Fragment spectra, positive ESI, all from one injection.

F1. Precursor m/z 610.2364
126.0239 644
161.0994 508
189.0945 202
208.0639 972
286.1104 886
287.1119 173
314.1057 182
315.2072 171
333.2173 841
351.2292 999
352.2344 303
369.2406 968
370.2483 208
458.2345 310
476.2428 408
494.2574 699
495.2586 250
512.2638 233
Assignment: Composition C26H44NO11S2+; not identified further. Class: Steroids and steroid derivatives. RT = 182 s.
Fragment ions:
- 161.0994 C8H17OS+
- 189.0945 C9H17O2S+
- 208.0639 C7H14NO4S+
- 351.2292 C24H31O2+
- 369.2406 C24H33O3+

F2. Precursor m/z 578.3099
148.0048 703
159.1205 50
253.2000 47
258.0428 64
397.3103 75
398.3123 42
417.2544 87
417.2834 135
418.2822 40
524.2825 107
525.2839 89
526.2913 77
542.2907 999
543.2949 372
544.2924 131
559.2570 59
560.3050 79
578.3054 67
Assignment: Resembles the [M+Na]+ spectrum of Taurodeoxycholic acid (CC(CCC(=O)NCCS(=O)(=O)O)C1CCC2C3CCC4CC(O)CCC4(C)C3CC(O)C12C, m/z 522.2860); the precursor differs by +C3H4O. That gives C29H49NO7S ([M+Na]+). The link is tentative. RT = 302 s

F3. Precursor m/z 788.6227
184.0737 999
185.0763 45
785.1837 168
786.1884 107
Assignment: C44H87NO8P+; most likely C44H86NO8P as [M+H]+. No structure assigned. Class: Glycerophospholipids. RT = 536 s.
Fragment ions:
- 184.0737 C5H15NO4P+

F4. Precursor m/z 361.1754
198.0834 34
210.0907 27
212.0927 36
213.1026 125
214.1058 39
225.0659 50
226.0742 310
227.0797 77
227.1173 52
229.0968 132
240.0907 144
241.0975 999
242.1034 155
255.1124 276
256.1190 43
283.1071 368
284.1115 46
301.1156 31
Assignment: C19H25N2O5+; most likely C19H24N2O5 as [M+H]+. No structure assigned. RT = 251 s.
Fragment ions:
- 213.1026 C13H13N2O+
- 227.1173 C14H15N2O+
- 229.0968 C13H13N2O2+
- 241.0975 C14H13N2O2+
- 255.1124 C15H15N2O2+
- 256.1190 C12H18NO5+
- 283.1071 C16H15N2O3+ (C3H10O2 lost)

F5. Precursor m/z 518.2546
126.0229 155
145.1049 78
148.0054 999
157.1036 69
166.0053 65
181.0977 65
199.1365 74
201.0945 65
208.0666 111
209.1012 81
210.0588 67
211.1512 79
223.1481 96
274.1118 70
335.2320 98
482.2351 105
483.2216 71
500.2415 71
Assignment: C26H41NNaO6S+; most likely C26H41NO6S as [M+Na]+. No structure assigned. Class: Steroids and steroid derivatives. RT = 174 s.
Fragment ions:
- 126.0229 C2H8NO3S+
- 145.1049 C8H17S+
- 157.1036 C9H17S+
- 210.0588 C10H12NO2S+
- 500.2415 C26H39NNaO5S+ (H2O lost)

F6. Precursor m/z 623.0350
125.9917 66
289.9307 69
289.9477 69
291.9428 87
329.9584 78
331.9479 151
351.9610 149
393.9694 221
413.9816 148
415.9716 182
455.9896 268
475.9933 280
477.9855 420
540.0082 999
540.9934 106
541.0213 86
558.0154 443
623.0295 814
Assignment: Unassigned. RT = 461 s

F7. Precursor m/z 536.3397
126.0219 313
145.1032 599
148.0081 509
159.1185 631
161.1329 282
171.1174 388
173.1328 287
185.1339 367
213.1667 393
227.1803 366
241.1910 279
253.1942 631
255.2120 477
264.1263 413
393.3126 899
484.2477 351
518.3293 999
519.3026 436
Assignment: Composition C30H50NO5S+; not identified further. Class: Steroids and steroid derivatives. RT = 310 s.
Fragment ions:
- 126.0219 C2H8NO3S+
- 148.0081 C4H6NO3S+
- 159.1185 C12H15+
- 161.1329 C12H17+
- 171.1174 C13H15+
- 173.1328 C13H17+
- 185.1339 C14H17+
- 213.1667 C13H25S+
- 227.1803 C17H23+
- 253.1942 C19H25+
- 255.2120 C19H27+
- 393.3126 C28H41O+
- 518.3293 C30H48NO4S+ (H2O lost)

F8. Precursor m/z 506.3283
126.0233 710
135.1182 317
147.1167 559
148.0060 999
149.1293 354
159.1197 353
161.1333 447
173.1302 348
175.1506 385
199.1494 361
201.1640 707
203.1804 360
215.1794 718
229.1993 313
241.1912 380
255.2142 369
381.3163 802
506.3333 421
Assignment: C29H48NO4S+; most likely C29H51NO6S as [M+H-2H2O]+. No structure assigned. Class: Steroids and steroid derivatives. RT = 307 s.
Fragment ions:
- 126.0233 C2H8NO3S+
- 135.1182 C10H15+
- 147.1167 C11H15+
- 148.0060 C4H6NO3S+
- 159.1197 C9H19S+
- 161.1333 C12H17+
- 175.1506 C10H23S+
- 199.1494 C15H19+
- 201.1640 C15H21+
- 203.1804 C15H23+
- 215.1794 C16H23+
- 229.1993 C14H29S+
- 255.2142 C16H31S+
- 506.3333 precursor
Structure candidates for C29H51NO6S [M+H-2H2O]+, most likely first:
- 0.48 3alpha,7alpha-dihydroxy-5beta-cholestan-26-oyl taurine, CC(CCCC(C)C1CCC2C3C(O)CC4CC(O)CCC4(C)C3CCC12C)C(=O)NCCS(=O)(=O)O
- 0.52 not listed

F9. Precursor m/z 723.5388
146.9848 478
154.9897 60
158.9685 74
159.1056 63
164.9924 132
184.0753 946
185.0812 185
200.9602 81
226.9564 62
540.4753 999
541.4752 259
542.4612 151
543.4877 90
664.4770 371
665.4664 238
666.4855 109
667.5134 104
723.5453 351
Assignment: Composition C39H77N2NaO6P+; not identified further. Class: Sphingolipids. RT = 519 s.
Fragment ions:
- 146.9848 C4H4O4P+
- 154.9897 C6H4O3P+
- 665.4664 C35H67N2NaO6P+ (C4H10 lost)
- 666.4855 C36H70NNaO6P+ (C3H7N lost)
- 723.5453 precursor

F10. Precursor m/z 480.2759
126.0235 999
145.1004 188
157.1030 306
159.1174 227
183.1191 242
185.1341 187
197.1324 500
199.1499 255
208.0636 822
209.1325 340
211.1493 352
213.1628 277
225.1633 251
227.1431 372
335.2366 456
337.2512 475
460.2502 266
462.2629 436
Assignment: Ion formula probably C26H42NO5S+. Class: Steroids and steroid derivatives. RT = 198 s.
Fragment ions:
- 126.0235 C2H8NO3S+
- 145.1004 C11H13+
- 157.1030 C12H13+
- 159.1174 C12H15+
- 185.1341 C14H17+
- 197.1324 C15H17+
- 199.1499 C15H19+
- 208.0636 C7H14NO4S+
- 209.1325 C16H17+
- 211.1493 C16H19+
- 213.1628 C16H21+
- 225.1633 C17H21+
- 227.1431 C16H19O+
- 335.2366 C24H31O+
- 337.2512 C24H33O+

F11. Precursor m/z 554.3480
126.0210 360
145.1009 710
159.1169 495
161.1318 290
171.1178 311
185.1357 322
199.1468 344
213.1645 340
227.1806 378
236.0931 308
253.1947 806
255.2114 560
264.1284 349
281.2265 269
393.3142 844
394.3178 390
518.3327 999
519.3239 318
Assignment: Ion formula probably C30H52NO6S+. Class: Steroids and steroid derivatives. RT = 311 s.
Fragment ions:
- 126.0210 C2H8NO3S+
- 145.1009 C11H13+
- 159.1169 C12H15+
- 161.1318 C12H17+
- 171.1178 C13H15+
- 185.1357 C11H21S+
- 199.1468 C15H19+
- 213.1645 C16H21+
- 227.1806 C17H23+
- 236.0931 C12H14NO4+
- 253.1947 C19H25+
- 255.2114 C19H27+
- 264.1284 C11H22NO4S+
- 281.2265 C21H29+
- 393.3142 C28H41O+
- 518.3327 C30H48NO4S+ (2 H2O lost)

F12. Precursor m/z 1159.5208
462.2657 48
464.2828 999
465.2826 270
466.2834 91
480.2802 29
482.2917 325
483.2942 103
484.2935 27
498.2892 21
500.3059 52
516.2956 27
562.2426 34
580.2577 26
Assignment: C26H45NO9S2, [2M+H]+: CC(CCC(=O)NCCS(=O)(=O)O)C1CCC2C3CCC4CC(OS(=O)(=O)O)CCC4(C)C3CC(O)C12C or an isomer (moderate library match). RT = 216 s

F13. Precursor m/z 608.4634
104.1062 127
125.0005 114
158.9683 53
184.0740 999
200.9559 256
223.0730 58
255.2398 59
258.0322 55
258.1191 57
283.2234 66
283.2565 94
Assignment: LPC 24:0, C32H66NO7P, [M+H]+; lysophosphatidylcholine by its class-specific fragments. RT = 506 s.
Fragment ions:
- 104.1062 C5H14NO+
- 125.0005 C2H6O4P+
- 158.9683 CH4O7P+
- 184.0740 C5H15NO4P+
- 223.0730 C8H16O5P+

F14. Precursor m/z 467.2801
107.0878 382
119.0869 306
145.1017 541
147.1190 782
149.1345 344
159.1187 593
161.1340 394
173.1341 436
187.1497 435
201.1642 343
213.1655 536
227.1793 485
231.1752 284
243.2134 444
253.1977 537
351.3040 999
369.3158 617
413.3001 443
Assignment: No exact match. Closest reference: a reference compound, CC(CCC(CCO)OS(=O)(=O)O)C1CCC2C3C(O)CC4CC(O)CCC4(C)C3CC(O)C12C ([M+H-2H2O]+ 483.2775), shifted by -15.9949 (-O). Ion formula C26H43O5S+. The link is tentative. RT = 303 s.
Fragment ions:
- 119.0869 C9H11+
- 145.1017 C11H13+
- 147.1190 C8H19S+
- 159.1187 C12H15+
- 161.1340 C12H17+
- 173.1341 C13H17+
- 187.1497 C14H19+
- 201.1642 C15H21+
- 227.1793 C17H23+
- 231.1752 C16H23O+
- 369.3158 C26H41O+ (H2O4S lost)

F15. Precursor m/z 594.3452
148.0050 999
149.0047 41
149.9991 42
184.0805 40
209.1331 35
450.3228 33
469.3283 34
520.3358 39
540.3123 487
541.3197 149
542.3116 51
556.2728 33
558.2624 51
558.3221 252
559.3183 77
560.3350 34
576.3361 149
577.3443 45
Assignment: C30H53NNaO7S+; most likely C30H53NO7S as [M+Na]+. No structure assigned. Class: Steroids and steroid derivatives. RT = 311 s.
Fragment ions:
- 148.0050 C2H7NNaO3S+
- 149.9991 C5H5NNaOS+
- 576.3361 C30H51NNaO6S+ (H2O lost)
Structure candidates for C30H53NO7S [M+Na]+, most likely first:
- 0.11 CC(CCC(C)C1CCC2C3C(O)CC4CC(O)CCC4(C)C3CC(O)C12C)C(C)C(=O)NCCS(=O)(=O)O (in silico)
- 0.05 CCC1C2CC(O)CCC2(C)C2CC(O)C3(C)C(C(C)CC(C)C(=O)NCCS(=O)(=O)O)CCC3C2C1(C)O
- 0.03 CC(C)C(CCC(C)C1CCC2C3C(O)CC4CC(O)CCC4(C)C3CC(O)C12C)C(=O)NCCS(=O)(=O)O (in silico)
- 0.81 not listed

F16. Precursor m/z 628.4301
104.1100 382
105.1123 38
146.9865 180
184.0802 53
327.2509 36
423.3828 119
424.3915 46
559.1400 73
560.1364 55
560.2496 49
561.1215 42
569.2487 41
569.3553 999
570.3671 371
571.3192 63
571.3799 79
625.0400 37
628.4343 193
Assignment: Lipid LPC 24:1 (C32H64NO7P, [M+Na]+); chains and positions are not fixed. RT = 459 s.
Fragment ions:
- 569.3553 C29H55NaO7P+ (C3H9N lost)
- 571.3799 C29H57NaO7P+ (C3H7N lost)
- 628.4343 precursor

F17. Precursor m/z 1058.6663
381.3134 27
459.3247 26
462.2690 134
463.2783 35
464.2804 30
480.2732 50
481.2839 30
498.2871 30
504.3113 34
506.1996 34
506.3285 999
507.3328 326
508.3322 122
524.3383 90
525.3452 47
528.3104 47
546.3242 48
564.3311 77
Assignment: Not annotated. RT = 325 s

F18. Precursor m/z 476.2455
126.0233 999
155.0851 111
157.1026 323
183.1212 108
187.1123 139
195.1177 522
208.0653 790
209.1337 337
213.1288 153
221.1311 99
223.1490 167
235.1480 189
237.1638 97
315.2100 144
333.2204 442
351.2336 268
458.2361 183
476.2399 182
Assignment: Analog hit: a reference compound | CC(CCC(=O)NCCS(=O)(=O)O)C1C(O)CC2C3C(O)CC4CC(O)CCC4(C)C3CCC21C | [M+H-2H2O]+ | delta -4.0313 | -H4. That gives C26H38NO5S+. The scaffold is a hypothesis. RT = 153 s.
Fragment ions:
- 126.0233 C2H8NO3S+
- 155.0851 C12H11+
- 157.1026 C12H13+
- 183.1212 C11H19S+
- 195.1177 C15H15+
- 208.0653 C7H14NO4S+
- 209.1337 C16H17+
- 221.1311 C17H17+
- 223.1490 C17H19+
- 235.1480 C18H19+
- 237.1638 C18H21+
- 315.2100 C24H27+
- 333.2204 C24H29O+
- 458.2361 C26H36NO4S+ (H2O lost)

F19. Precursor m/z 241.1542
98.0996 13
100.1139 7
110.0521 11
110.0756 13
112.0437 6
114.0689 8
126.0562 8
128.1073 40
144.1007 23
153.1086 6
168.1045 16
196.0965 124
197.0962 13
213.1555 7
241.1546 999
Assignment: Composition C12H21N2O3+; not identified further. RT = 23 s.
Fragment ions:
- 100.1139 C6H14N+
- 126.0562 C6H8NO2+
- 128.1073 C7H14NO+
- 144.1007 C7H14NO2+ (C5H7NO lost)
- 196.0965 C10H14NO3+ (C2H7N lost)
- 241.1546 precursor

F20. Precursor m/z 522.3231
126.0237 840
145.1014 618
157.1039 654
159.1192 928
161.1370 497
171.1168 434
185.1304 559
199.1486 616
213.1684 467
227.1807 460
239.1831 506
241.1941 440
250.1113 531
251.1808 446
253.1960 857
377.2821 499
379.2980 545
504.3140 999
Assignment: Ion formula probably C29H48NO5S+. Class: Steroids and steroid derivatives. RT = 264 s.
Fragment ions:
- 126.0237 C2H8NO3S+
- 145.1014 C11H13+
- 157.1039 C9H17S+
- 159.1192 C9H19S+
- 161.1370 C9H21S+
- 171.1168 C13H15+
- 199.1486 C15H19+
- 213.1684 C13H25S+
- 227.1807 C17H23+
- 239.1831 C15H27S+
- 241.1941 C18H25+
- 250.1113 C10H20NO4S+
- 251.1808 C19H23+
- 253.1960 C19H25+
- 377.2821 C27H37O+
- 379.2980 C27H39O+
- 504.3140 C29H46NO4S+ (H2O lost)

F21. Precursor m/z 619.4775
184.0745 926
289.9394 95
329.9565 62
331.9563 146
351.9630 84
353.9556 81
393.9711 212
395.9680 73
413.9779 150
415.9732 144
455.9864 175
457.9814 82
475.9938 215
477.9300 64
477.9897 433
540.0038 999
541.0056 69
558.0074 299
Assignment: Lipid: SM 28:1;O2 (C33H67N2O6P, [M+H]+). RT = 416 s

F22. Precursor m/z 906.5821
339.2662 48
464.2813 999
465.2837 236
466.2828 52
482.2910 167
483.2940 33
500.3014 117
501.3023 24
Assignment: Not annotated. RT = 284 s

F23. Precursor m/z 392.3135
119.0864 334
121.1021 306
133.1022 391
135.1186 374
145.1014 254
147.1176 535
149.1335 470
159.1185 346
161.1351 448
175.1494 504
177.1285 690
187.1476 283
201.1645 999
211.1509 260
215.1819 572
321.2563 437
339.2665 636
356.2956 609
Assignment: Composition C24H42NO3+; not identified further. Class: Steroids and steroid derivatives. RT = 305 s.
Fragment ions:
- 119.0864 C9H11+
- 121.1021 C9H13+
- 133.1022 C10H13+
- 135.1186 C10H15+
- 145.1014 C11H13+
- 147.1176 C11H15+
- 149.1335 C11H17+
- 159.1185 C12H15+
- 175.1494 C13H19+
- 177.1285 C12H17O+
- 187.1476 C14H19+
- 201.1645 C15H21+
- 215.1819 C16H23+
- 321.2563 C24H33+ (H9NO3 lost)
- 339.2665 C24H35O+ (2 H2O + NH3 lost)
- 356.2956 C24H38NO+ (2 H2O lost)

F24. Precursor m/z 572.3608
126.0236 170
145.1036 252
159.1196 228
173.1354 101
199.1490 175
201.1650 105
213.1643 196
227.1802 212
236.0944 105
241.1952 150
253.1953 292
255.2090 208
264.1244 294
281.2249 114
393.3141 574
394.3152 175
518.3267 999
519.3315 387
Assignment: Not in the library, but it fragments like a known compound (CC(CCC(=O)NCCS(=O)(=O)O)C1C(O)CC2C3C(O)CC4CC(O)CCC4(C)C3CCC21C) offset by +56.0626 = +C4H8. So [M+H]+ of C30H53NO7S. The link is tentative. RT = 311 s.
Fragment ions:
- 126.0236 C2H8NO3S+
- 145.1036 C8H17S+
- 159.1196 C9H19S+
- 173.1354 C10H21S+
- 199.1490 C15H19+
- 201.1650 C15H21+
- 213.1643 C16H21+
- 227.1802 C17H23+
- 241.1952 C18H25+
- 253.1953 C19H25+
- 255.2090 C19H27+
- 281.2249 C21H29+
- 393.3141 C28H41O+

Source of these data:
Source given for the study: animalia
Mass spectrometer: maXis
Preparation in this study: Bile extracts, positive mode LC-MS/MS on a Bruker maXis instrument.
Method: positive mode LC-MS/MS, maXis
Material: bile
Project: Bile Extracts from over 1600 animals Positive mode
Keywords: Bile Acids, Animals, Bile Salts
